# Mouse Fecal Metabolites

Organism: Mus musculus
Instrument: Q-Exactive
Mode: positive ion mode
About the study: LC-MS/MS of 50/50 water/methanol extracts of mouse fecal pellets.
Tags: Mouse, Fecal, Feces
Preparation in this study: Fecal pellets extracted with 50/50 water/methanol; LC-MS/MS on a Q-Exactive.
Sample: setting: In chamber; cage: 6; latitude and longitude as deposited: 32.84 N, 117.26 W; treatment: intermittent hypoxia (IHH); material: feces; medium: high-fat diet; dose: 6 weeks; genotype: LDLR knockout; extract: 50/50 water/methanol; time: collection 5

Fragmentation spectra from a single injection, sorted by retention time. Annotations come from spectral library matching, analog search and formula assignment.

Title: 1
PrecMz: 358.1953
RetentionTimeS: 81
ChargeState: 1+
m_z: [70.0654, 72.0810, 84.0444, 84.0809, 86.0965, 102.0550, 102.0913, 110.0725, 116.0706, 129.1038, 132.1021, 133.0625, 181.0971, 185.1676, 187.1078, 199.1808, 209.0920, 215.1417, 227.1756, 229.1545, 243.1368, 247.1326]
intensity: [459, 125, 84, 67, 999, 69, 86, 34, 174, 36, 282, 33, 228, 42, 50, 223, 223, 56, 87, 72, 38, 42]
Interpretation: C16H28N3O6+; most likely C16H27N3O6 as [M+H]+. No structure assigned. Likely class: Carboxylic acids and derivatives.
Peak assignments: 247.1326 = C15H19O3+; 229.1545 = C11H21N2O3+; 227.1756 = C12H23N2O2+; 209.0920 = C10H13N2O3+; 199.1808 = C11H23N2O+; 187.1078 = C8H15N2O3+; 181.0971 = C9H13N2O2+; 132.1021 = C6H14NO2+; 116.0706 = C5H10NO2+; 102.0913 = C5H12NO+; 102.0550 = C4H8NO2+; 86.0965 = C5H12N+; 84.0809 = C5H10N+; 84.0444 = C4H6NO+; 72.0810 = C4H10N+; 70.0654 = C4H8N+
Ranked candidates for C16H27N3O6 [M+H]+: Pro-Glu-Ile, CCC(C)C(NC(=O)C(CCC(=O)O)NC(=O)C1CCCN1)C(=O)O 12%; Glu-Ile-Pro, CCC(C)C(NC(=O)C(N)CCC(=O)O)C(=O)N1CCCC1C(=O)O 3%; something else 85%

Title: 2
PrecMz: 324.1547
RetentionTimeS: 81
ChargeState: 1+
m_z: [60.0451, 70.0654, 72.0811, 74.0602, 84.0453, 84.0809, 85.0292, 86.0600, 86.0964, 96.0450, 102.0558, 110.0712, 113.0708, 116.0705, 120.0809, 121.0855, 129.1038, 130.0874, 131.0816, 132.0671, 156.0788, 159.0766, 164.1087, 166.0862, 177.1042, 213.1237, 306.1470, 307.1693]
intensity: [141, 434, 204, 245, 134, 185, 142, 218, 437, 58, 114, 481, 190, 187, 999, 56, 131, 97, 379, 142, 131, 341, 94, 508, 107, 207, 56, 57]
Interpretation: Ion formula C15H22N3O5+; adduct and structure open. Likely class: Carboxylic acids and derivatives. Possibly formed in the source.
Peak assignments: 306.1470 = C15H20N3O4+ loss of H2O; 213.1237 = C10H17N2O3+; 166.0862 = C9H12NO2+; 159.0766 = C6H11N2O3+; 131.0816 = C5H11N2O2+; 130.0874 = C6H12NO2+; 120.0809 = C8H10N+; 116.0705 = C5H10NO2+; 113.0708 = C5H9N2O+; 110.0712 = C5H8N3+; 102.0558 = C4H8NO2+; 96.0450 = C5H6NO+; 86.0964 = C5H12N+; 86.0600 = C4H8NO+; 85.0292 = C4H5O2+; 84.0809 = C5H10N+; 84.0453 = C4H6NO+; 74.0602 = C3H8NO+; 72.0811 = C4H10N+; 70.0654 = C4H8N+; 60.0451 = C2H6NO+

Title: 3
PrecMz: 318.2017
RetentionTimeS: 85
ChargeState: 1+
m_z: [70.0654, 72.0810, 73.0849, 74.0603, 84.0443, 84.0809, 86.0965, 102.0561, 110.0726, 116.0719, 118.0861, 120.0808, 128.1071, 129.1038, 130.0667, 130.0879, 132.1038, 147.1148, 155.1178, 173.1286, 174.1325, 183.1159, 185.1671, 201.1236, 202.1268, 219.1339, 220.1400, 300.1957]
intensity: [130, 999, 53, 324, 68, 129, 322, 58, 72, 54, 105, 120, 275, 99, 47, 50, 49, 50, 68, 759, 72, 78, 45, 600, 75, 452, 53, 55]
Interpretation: C14H28N3O5+; most likely C14H27N3O5 as [M+H]+. No structure assigned.
Peak assignments: 219.1339 = C9H19N2O4+ loss of C5H9NO; 201.1236 = C9H17N2O3+; 173.1286 = C8H17N2O2+; 155.1178 = C8H15N2O+; 128.1071 = C7H14NO+; 120.0808 = C8H10N+; 118.0861 = C5H12NO2+; 116.0719 = C5H10NO2+; 102.0561 = C4H8NO2+; 86.0965 = C5H12N+; 84.0809 = C5H10N+; 84.0443 = C4H6NO+; 74.0603 = C3H8NO+; 72.0810 = C4H10N+; 70.0654 = C4H8N+
Ranked candidates for C14H27N3O5 [M+H]+: Val-Thr-Val, CC(C)C(N)C(=O)NC(C(=O)NC(C(=O)O)C(C)C)C(C)O 26%; something else 74%

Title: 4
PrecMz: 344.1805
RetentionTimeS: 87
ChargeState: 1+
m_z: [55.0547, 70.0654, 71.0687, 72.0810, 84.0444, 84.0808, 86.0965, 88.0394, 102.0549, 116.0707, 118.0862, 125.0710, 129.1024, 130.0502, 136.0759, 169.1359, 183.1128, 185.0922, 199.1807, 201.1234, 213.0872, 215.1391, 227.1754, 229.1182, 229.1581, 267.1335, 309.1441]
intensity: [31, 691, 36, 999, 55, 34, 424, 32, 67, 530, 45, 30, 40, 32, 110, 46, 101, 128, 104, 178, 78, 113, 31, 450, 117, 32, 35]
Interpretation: C15H26N3O6+; most likely C15H25N3O6 as [M+H]+. No structure assigned.
Peak assignments: 229.1182 = C10H17N2O4+; 215.1391 = C10H19N2O3+; 213.0872 = C9H13N2O4+; 201.1234 = C9H17N2O3+; 199.1807 = C11H23N2O+; 185.0922 = C8H13N2O3+; 183.1128 = C9H15N2O2+; 136.0759 = C8H10NO+; 118.0862 = C5H12NO2+; 116.0707 = C5H10NO2+; 102.0549 = C4H8NO2+; 86.0965 = C5H12N+; 84.0444 = C4H6NO+; 72.0810 = C4H10N+; 70.0654 = C4H8N+

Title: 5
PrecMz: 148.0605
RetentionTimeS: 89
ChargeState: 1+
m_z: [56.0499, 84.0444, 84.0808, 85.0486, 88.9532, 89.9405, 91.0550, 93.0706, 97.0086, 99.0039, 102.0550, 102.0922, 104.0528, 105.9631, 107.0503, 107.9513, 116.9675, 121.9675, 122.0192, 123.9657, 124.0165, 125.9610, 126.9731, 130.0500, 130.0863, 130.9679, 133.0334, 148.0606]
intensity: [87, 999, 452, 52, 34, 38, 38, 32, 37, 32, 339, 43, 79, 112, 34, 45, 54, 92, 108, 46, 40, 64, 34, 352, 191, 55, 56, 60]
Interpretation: [M+H]+ of C5H9NO4: glutamic acid, NC(CCC(=O)O)C(=O)O. Likely class: Carboxylic acids and derivatives.
Peak assignments: 148.0606 = precursor; 130.0500 = C5H8NO3+ loss of H2O; 102.0550 = C4H8NO2+ loss of CH2O2; 84.0444 = C4H6NO+ loss of CH2O2 + H2O; 56.0499 = C3H6N+ loss of C2H4O4
Ranked candidates for C5H9NO4 [M+H]+: glutamic acid, NC(CCC(=O)O)C(=O)O 95%; something else 5%

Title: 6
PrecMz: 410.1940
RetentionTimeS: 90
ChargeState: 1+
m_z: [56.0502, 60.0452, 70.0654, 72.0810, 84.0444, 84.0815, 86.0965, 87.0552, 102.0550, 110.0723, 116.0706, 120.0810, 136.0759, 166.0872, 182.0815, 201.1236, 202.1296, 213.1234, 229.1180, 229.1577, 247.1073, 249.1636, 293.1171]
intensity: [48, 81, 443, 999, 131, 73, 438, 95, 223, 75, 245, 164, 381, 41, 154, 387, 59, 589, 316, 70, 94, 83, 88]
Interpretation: C19H28N3O7+; most likely C19H27N3O7 as [M+H]+. No structure assigned.
Peak assignments: 247.1073 = C13H15N2O3+; 229.1577 = C16H21O+; 229.1180 = C10H17N2O4+; 213.1234 = C10H17N2O3+; 201.1236 = C9H17N2O3+; 182.0815 = C9H12NO3+; 166.0872 = C9H12NO2+; 136.0759 = C8H10NO+; 120.0810 = C8H10N+; 116.0706 = C5H10NO2+; 102.0550 = C4H8NO2+; 87.0552 = C3H7N2O+; 86.0965 = C5H12N+; 84.0815 = C5H10N+; 84.0444 = C4H6NO+; 72.0810 = C4H10N+; 70.0654 = C4H8N+; 60.0452 = C2H6NO+; 56.0502 = C3H6N+
Ranked candidates for C19H27N3O7 [M+H]+: Val-Glu-Tyr, CC(C)C(N)C(=O)NC(CCC(=O)O)C(=O)NC(Cc1ccc(O)cc1)C(=O)O 48%; Glu-Val-Tyr, CC(C)C(NC(=O)C(N)CCC(=O)O)C(=O)NC(Cc1ccc(O)cc1)C(=O)O 8%; something else 44%

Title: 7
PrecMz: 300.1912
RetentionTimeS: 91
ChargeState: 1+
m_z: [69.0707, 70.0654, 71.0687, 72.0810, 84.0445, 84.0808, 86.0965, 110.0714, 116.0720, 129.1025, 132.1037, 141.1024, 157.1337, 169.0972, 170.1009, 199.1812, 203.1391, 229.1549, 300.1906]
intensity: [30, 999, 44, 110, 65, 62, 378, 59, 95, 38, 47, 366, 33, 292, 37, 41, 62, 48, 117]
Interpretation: C14H26N3O4+; most likely C14H25N3O4 as [M+H]+. No structure assigned. Likely class: Carboxylic acids and derivatives.
Peak assignments: 300.1906 = precursor; 229.1549 = C11H21N2O3+ loss of C3H5NO; 203.1391 = C9H19N2O3+ loss of C5H7NO; 199.1812 = C11H23N2O+; 169.0972 = C8H13N2O2+; 141.1024 = C7H13N2O+; 110.0714 = C5H8N3+; 86.0965 = C5H12N+; 84.0808 = C5H10N+; 84.0445 = C4H6NO+; 72.0810 = C4H10N+; 70.0654 = C4H8N+
Ranked candidates for C14H25N3O4 [M+H]+: Ala-Ile-Pro, CCC(C)C(NC(=O)C(C)N)C(=O)N1CCCC1C(=O)O 20%; Ala-Leu-Pro, CC(C)CC(NC(=O)C(C)N)C(=O)N1CCCC1C(=O)O 7%; something else 73%

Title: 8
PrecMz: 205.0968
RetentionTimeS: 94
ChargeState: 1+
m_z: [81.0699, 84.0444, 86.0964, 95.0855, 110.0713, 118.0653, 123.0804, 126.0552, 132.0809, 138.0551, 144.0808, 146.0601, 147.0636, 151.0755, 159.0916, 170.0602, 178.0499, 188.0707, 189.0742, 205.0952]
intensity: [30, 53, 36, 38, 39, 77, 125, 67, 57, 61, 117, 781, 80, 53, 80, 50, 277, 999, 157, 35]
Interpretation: Level 3: C11H12N2O2 | [M+H]+ | Tryptophan or isomer | NC(Cc1c[nH]c2ccccc12)C(=O)O Could also be O=C(O)CNCc1c[nH]c2ccccc12.
Peak assignments: 205.0952 = precursor; 188.0707 = C11H10NO2+ loss of NH3; 170.0602 = C11H8NO+ loss of H2O + NH3; 159.0916 = C10H11N2+ loss of CH2O2; 146.0601 = C9H8NO+ loss of C2H5NO; 144.0808 = C10H10N+ loss of CH3NO2; 132.0809 = C9H10N+ loss of C2H3NO2; 118.0653 = C8H8N+ loss of C3H5NO2

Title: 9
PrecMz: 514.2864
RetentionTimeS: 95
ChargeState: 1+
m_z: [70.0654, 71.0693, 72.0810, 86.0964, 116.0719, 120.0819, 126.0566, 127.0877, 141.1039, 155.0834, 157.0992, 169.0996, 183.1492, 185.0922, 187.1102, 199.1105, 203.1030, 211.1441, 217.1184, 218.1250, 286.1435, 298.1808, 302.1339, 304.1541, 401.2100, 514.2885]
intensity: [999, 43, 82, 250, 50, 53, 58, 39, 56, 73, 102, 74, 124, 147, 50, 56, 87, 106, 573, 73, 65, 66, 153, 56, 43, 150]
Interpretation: C23H40N5O8+; most likely C23H39N5O8 as [M+H]+. No structure assigned. Likely class: Polypeptides.
Peak assignments: 514.2885 = precursor; 401.2100 = C22H29N2O5+; 304.1541 = C17H22NO4+; 302.1339 = C12H20N3O6+; 218.1250 = C7H16N5O3+; 217.1184 = C9H17N2O4+; 211.1441 = C11H19N2O2+; 203.1030 = C8H15N2O4+; 185.0922 = C8H13N2O3+; 183.1492 = C10H19N2O+; 120.0819 = C8H10N+; 116.0719 = C5H10NO2+; 86.0964 = C5H12N+; 72.0810 = C4H10N+; 70.0654 = C4H8N+
Ranked candidates for C23H39N5O8 [M+H]+: CC(C)CC(N)C(=O)N1CCCC1C(=O)NC(CO)C(=O)N1CCCC1C(=O)NC(C(=O)O)C(C)O (in silico) 6%; CCC(C)C(N)C(=O)N1CCCC1C(=O)NC(CO)C(=O)N1CCCC1C(=O)NC(C(=O)O)C(C)O (in silico) 5%; something else 89%

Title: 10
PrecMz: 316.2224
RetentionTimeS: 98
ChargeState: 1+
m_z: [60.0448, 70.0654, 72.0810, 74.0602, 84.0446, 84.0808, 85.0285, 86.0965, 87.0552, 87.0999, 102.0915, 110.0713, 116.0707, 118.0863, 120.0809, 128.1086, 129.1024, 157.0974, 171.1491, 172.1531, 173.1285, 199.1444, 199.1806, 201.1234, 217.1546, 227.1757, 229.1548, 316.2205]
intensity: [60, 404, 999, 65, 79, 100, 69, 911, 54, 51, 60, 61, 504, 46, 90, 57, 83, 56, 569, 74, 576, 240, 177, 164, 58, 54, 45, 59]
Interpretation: C15H30N3O4+; most likely C15H29N3O4 as [M+H]+. No structure assigned.
Peak assignments: 316.2205 = precursor; 229.1548 = C11H21N2O3+ loss of C4H9NO; 227.1757 = C12H23N2O2+ loss of C3H7NO2; 217.1546 = C10H21N2O3+ loss of C5H9NO; 201.1234 = C9H17N2O3+; 199.1806 = C11H23N2O+; 199.1444 = C10H19N2O2+; 173.1285 = C8H17N2O2+; 171.1491 = C9H19N2O+; 157.0974 = C7H13N2O2+; 129.1024 = C6H13N2O+; 120.0809 = C8H10N+; 118.0863 = C5H12NO2+; 116.0707 = C5H10NO2+; 110.0713 = C5H8N3+; 102.0915 = C5H12NO+; 87.0552 = C3H7N2O+; 86.0965 = C5H12N+; 85.0285 = C4H5O2+; 84.0808 = C5H10N+; 84.0446 = C4H6NO+; 74.0602 = C3H8NO+; 72.0810 = C4H10N+; 70.0654 = C4H8N+; 60.0448 = C2H6NO+

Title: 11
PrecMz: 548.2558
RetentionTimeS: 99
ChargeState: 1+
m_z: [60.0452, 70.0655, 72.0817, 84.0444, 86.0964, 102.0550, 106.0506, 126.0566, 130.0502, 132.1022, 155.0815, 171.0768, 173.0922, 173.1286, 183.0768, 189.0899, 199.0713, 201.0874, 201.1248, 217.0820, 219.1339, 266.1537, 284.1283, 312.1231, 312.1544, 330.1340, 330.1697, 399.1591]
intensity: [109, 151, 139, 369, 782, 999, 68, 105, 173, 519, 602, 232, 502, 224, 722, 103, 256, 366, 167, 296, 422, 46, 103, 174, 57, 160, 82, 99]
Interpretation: C22H38N5O11+; most likely C22H37N5O11 as [M+H]+. No structure assigned.
Peak assignments: 399.1591 = C14H27N2O11+; 330.1697 = C19H24NO4+; 312.1544 = C14H22N3O5+; 284.1283 = C17H18NO3+; 266.1537 = C18H20NO+; 219.1339 = C9H19N2O4+; 217.0820 = C8H13N2O5+; 201.1248 = C9H17N2O3+; 201.0874 = C8H13N2O4+; 199.0713 = C8H11N2O4+; 183.0768 = C8H11N2O3+; 173.1286 = C8H17N2O2+; 173.0922 = C7H13N2O3+; 171.0768 = C7H11N2O3+; 155.0815 = C7H11N2O2+; 132.1022 = C6H14NO2+; 130.0502 = C5H8NO3+; 106.0506 = C3H8NO3+; 102.0550 = C4H8NO2+; 86.0964 = C5H12N+; 84.0444 = C4H6NO+; 72.0817 = C4H10N+; 70.0655 = C4H8N+; 60.0452 = C2H6NO+
Ranked candidates for C22H37N5O11 [M+H]+: CC(C)CC(NC(=O)C(CO)NC(=O)C(CCC(=O)O)NC(=O)C(C)NC(=O)C(N)CCC(=O)O)C(=O)O (in silico) 15%; something else 85%

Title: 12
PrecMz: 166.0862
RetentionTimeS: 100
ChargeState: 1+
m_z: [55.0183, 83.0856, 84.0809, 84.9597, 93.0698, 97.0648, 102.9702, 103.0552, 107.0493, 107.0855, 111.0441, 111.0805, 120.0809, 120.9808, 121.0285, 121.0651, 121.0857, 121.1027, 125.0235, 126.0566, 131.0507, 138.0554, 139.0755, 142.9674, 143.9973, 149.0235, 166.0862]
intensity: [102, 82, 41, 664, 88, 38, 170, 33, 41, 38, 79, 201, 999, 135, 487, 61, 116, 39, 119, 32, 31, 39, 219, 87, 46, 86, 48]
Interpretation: C9H12NO2+; most likely C9H11NO2 as [M+H]+. No structure assigned.
Peak assignments: 166.0862 = precursor; 139.0755 = C8H11O2+ loss of HCN; 121.0651 = C8H9O+ loss of CH3NO; 121.0285 = C7H5O2+ loss of C2H7N; 120.0809 = C8H10N+ loss of CH2O2; 111.0805 = C7H11O+ loss of C2HNO; 111.0441 = C6H7O2+ loss of C3H5N; 107.0493 = C7H7O+ loss of C2H5NO; 93.0698 = C7H9+ loss of C2H3NO2; 84.0809 = C5H10N+ loss of C4H2O2; 83.0856 = C6H11+ loss of C3HNO2; 55.0183 = C3H3O+
Ranked candidates for C9H8O2 [M+NH4]+: Cinnamic acid, O=C(O)C=Cc1ccccc1 11%; something else 89%

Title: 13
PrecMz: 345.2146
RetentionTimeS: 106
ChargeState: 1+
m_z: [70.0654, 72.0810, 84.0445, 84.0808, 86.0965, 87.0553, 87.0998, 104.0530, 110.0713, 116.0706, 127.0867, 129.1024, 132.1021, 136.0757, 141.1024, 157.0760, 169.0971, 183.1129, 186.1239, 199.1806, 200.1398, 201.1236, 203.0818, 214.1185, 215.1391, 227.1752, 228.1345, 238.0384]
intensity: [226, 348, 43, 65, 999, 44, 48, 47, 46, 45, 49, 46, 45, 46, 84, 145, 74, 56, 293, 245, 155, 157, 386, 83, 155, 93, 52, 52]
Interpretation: C15H29N4O5+; most likely C15H28N4O5 as [M+H]+. No structure assigned.
Peak assignments: 228.1345 = C10H18N3O3+; 227.1752 = C12H23N2O2+; 215.1391 = C10H19N2O3+; 214.1185 = C9H16N3O3+; 201.1236 = C9H17N2O3+; 200.1398 = C9H18N3O2+; 199.1806 = C11H23N2O+; 186.1239 = C8H16N3O2+; 183.1129 = C9H15N2O2+; 169.0971 = C8H13N2O2+; 157.0760 = C10H9N2+; 141.1024 = C7H13N2O+; 136.0757 = C8H10NO+; 132.1021 = C6H14NO2+; 129.1024 = C6H13N2O+; 127.0867 = C6H11N2O+; 116.0706 = C5H10NO2+; 110.0713 = C5H8N3+; 87.0553 = C3H7N2O+; 86.0965 = C5H12N+; 84.0808 = C5H10N+; 84.0445 = C4H6NO+; 72.0810 = C4H10N+; 70.0654 = C4H8N+
Ranked candidates for C15H28N4O5 [M+H]+: Leu-Asn-Val, CC(C)CC(N)C(=O)NC(CC(N)=O)C(=O)NC(C(=O)O)C(C)C 11%; Ile-Asn-Val, CCC(C)C(N)C(=O)NC(CC(N)=O)C(=O)NC(C(=O)O)C(C)C 10%; something else 79%

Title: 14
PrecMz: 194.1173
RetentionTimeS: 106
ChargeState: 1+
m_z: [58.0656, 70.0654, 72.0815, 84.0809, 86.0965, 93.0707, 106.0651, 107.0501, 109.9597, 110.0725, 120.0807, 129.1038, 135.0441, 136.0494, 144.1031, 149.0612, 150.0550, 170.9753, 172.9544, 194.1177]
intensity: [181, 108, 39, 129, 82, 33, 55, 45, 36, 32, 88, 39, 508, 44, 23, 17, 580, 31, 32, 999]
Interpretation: Ion formula C11H16NO2+; adduct and structure open.
Peak assignments: 194.1177 = precursor; 150.0550 = C8H8NO2+ loss of C3H8; 135.0441 = C8H7O2+ loss of C3H9N; 120.0807 = C8H10N+ loss of C3H6O2; 107.0501 = C7H7O+ loss of C4H9NO; 106.0651 = C7H8N+ loss of C4H8O2; 93.0707 = C7H9+; 86.0965 = C5H12N+; 84.0809 = C5H10N+; 72.0815 = C4H10N+; 70.0654 = C4H8N+; 58.0656 = C3H8N+
Ranked candidates for C11H15NO2 [M+H]+: 2-phenyl-2-(propylamino)acetic acid, CCCNC(C(=O)O)c1ccccc1 10%; something else 90%

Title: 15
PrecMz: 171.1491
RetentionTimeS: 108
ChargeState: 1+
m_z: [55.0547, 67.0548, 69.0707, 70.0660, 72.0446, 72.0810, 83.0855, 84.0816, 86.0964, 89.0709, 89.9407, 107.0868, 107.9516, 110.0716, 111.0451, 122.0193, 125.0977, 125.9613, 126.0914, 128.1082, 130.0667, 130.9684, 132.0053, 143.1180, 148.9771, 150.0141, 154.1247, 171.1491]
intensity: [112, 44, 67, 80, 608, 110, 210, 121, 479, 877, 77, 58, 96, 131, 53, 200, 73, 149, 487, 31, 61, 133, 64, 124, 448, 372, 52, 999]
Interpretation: C9H19N2O+; most likely C9H18N2O as [M+H]+. No structure assigned.
Peak assignments: 171.1491 = precursor; 143.1180 = C7H15N2O+ loss of C2H4; 126.0914 = C7H12NO+ loss of C2H7N; 107.0868 = C8H11+ loss of CH8N2O; 89.0709 = C3H9N2O+ loss of C6H10; 86.0964 = C5H12N+ loss of C4H7NO; 84.0816 = C5H10N+ loss of C4H9NO; 83.0855 = C6H11+ loss of C3H8N2O; 72.0810 = C4H10N+ loss of C5H9NO; 72.0446 = C3H6NO+ loss of C6H13N; 70.0660 = C4H8N+; 69.0707 = C5H9+; 67.0548 = C5H7+; 55.0547 = C4H7+

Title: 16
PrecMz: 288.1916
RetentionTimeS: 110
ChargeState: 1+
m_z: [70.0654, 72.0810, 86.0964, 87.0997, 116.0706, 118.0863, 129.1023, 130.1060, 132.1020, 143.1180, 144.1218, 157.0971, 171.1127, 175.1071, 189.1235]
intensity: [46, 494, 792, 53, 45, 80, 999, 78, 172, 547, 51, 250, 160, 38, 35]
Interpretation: C13H26N3O4+; most likely C13H25N3O4 as [M+H]+. No structure assigned.
Peak assignments: 171.1127 = C8H15N2O2+; 157.0971 = C7H13N2O2+; 143.1180 = C7H15N2O+; 132.1020 = C6H14NO2+; 129.1023 = C6H13N2O+; 118.0863 = C5H12NO2+; 116.0706 = C5H10NO2+; 86.0964 = C5H12N+; 72.0810 = C4H10N+; 70.0654 = C4H8N+
Ranked candidates for C13H25N3O4 [M+H]+: Gly-Val-Leu, CC(C)CC(NC(=O)C(NC(=O)CN)C(C)C)C(=O)O 32%; Gly-Val-Ile, CCC(C)C(NC(=O)C(NC(=O)CN)C(C)C)C(=O)O 7%; something else 61%

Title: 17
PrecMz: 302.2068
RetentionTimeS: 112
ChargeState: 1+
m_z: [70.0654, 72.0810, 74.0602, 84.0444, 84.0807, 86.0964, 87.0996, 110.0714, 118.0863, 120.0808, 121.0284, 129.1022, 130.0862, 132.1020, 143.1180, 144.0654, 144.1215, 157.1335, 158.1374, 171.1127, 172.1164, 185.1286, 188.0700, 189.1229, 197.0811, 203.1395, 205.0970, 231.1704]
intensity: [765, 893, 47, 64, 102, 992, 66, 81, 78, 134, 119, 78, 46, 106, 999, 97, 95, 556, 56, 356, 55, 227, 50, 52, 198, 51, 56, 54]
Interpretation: C14H28N3O4+; most likely C14H27N3O4 as [M+H]+. No structure assigned.
Peak assignments: 231.1704 = C11H23N2O3+ loss of C3H5NO; 203.1395 = C9H19N2O3+ loss of C5H9NO; 189.1229 = C8H17N2O3+; 185.1286 = C9H17N2O2+; 171.1127 = C8H15N2O2+; 157.1335 = C8H17N2O+; 144.0654 = C6H10NO3+; 143.1180 = C7H15N2O+; 132.1020 = C6H14NO2+; 130.0862 = C6H12NO2+; 129.1022 = C6H13N2O+; 121.0284 = C7H5O2+; 120.0808 = C8H10N+; 118.0863 = C5H12NO2+; 110.0714 = C5H8N3+; 86.0964 = C5H12N+; 84.0807 = C5H10N+; 84.0444 = C4H6NO+; 74.0602 = C3H8NO+; 72.0810 = C4H10N+; 70.0654 = C4H8N+
Ranked candidates for C14H27N3O4 [M+H]+: Ala-Val-Ile, CCC(C)C(NC(=O)C(NC(=O)C(C)N)C(C)C)C(=O)O 17%; Ala-Val-Leu, CC(C)CC(NC(=O)C(NC(=O)C(C)N)C(C)C)C(=O)O 12%; something else 71%

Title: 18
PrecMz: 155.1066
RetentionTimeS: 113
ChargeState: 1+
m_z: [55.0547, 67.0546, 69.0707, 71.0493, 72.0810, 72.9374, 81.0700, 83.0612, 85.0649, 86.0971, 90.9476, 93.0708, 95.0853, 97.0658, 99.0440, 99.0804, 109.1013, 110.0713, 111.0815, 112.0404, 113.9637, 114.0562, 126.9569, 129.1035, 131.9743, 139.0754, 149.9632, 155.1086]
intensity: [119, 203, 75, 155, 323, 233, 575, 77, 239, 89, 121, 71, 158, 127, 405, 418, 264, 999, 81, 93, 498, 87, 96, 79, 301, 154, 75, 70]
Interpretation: C9H15O2+; most likely C9H14O2 as [M+H]+. No structure assigned.
Peak assignments: 139.0754 = C8H11O2+ loss of CH4; 111.0815 = C7H11O+ loss of C2H4O; 109.1013 = C8H13+ loss of CH2O2; 99.0804 = C6H11O+ loss of C3H4O; 99.0440 = C5H7O2+ loss of C4H8; 97.0658 = C6H9O+ loss of C3H6O; 95.0853 = C7H11+ loss of C2H4O2; 93.0708 = C7H9+ loss of C2H6O2; 85.0649 = C5H9O+ loss of C4H6O; 81.0700 = C6H9+ loss of C3H6O2; 71.0493 = C4H7O+ loss of C5H8O; 69.0707 = C5H9+ loss of C4H6O2; 67.0546 = C5H7+ loss of C4H8O2; 55.0547 = C4H7+

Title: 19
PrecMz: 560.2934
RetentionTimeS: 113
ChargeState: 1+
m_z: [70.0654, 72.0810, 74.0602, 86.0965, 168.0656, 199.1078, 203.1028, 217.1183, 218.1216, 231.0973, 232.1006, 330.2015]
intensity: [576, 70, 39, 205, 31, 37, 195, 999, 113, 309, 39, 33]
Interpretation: C24H42N5O10+; most likely C24H41N5O10 as [M+H]+. No structure assigned. Likely class: Polypeptides.
Peak assignments: 231.0973 = C9H15N2O5+; 217.1183 = C9H17N2O4+; 203.1028 = C8H15N2O4+; 86.0965 = C5H12N+; 72.0810 = C4H10N+; 70.0654 = C4H8N+
Ranked candidates for C24H41N5O10 [M+H]+: CCC(C)C(NC(=O)C(CCC(=O)O)NC(=O)C(N)C(C)O)C(=O)N1CCCC1C(=O)NC(C(=O)O)C(C)O (in silico) 20%; something else 80%

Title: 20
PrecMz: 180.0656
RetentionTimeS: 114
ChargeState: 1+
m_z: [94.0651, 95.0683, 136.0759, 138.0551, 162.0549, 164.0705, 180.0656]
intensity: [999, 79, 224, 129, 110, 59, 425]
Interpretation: [M+H]+ of C9H9NO3. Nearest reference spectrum 4-Acetamidobenzoic acid, c1(C(=O)O)ccc(NC(C)=O)cc1; the fit is partial, so an isomer is as likely. Belongs to Benzene and substituted derivatives.
Peak assignments: 180.0656 = precursor; 162.0549 = C9H8NO2+ loss of H2O; 138.0551 = C7H8NO2+ loss of C2H2O; 136.0759 = C8H10NO+ loss of CO2; 94.0651 = C6H8N+ loss of C3H2O3

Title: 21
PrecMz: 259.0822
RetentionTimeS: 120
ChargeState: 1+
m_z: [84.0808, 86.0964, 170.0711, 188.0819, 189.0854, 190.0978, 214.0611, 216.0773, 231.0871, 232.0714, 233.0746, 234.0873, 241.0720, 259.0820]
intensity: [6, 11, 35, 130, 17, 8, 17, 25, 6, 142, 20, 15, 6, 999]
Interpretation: C12H11N4O3+; most likely C12H10N4O3 as [M+H]+. No structure assigned. Likely class: Pteridines and derivatives.
Peak assignments: 259.0820 = precursor; 241.0720 = C12H9N4O2+ loss of H2O; 232.0714 = C11H10N3O3+ loss of HCN; 231.0871 = C11H11N4O2+ loss of CO; 216.0773 = C11H10N3O2+ loss of HNCO; 214.0611 = C11H8N3O2+ loss of CH3NO; 188.0819 = C10H10N3O+ loss of C2HNO2; 170.0711 = C10H8N3+ loss of C2H3NO3
Ranked candidates for C12H10N4O3 [M+H]+: 8-methoxy-7-methyl-1H-benzo[g]pteridine-2,4-dione, COc1cc2nc3[nH]c(=O)[nH]c(=O)c3nc2cc1C 9%; 11-hydroxylumichrome, Cc1cc2nc3[nH]c(=O)[nH]c(=O)c3nc2cc1CO 7%; something else 84%

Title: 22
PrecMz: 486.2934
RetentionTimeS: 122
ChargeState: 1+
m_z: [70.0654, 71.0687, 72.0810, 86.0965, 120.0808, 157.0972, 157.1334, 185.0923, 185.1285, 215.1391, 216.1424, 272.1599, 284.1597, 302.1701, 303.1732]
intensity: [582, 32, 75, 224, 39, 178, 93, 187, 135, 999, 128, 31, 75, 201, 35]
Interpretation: C22H40N5O7+; most likely C22H39N5O7 as [M+H]+. No structure assigned. Likely class: Polypeptides.
Peak assignments: 302.1701 = C13H24N3O5+; 284.1597 = C13H22N3O4+; 215.1391 = C10H19N2O3+; 185.1285 = C9H17N2O2+; 185.0923 = C8H13N2O3+; 157.1334 = C8H17N2O+; 157.0972 = C7H13N2O2+; 86.0965 = C5H12N+; 72.0810 = C4H10N+; 70.0654 = C4H8N+
Ranked candidates for C22H39N5O7 [M+H]+: CC(C)CC(NC(=O)C(C)N)C(=O)NC(CO)C(=O)N1CCCC1C(=O)NC(C(=O)O)C(C)C (in silico) 6%; CC(C)CC(N)C(=O)NC(C)C(=O)NC(CO)C(=O)N1CCCC1C(=O)NC(C(=O)O)C(C)C (in silico) 6%; something else 88%
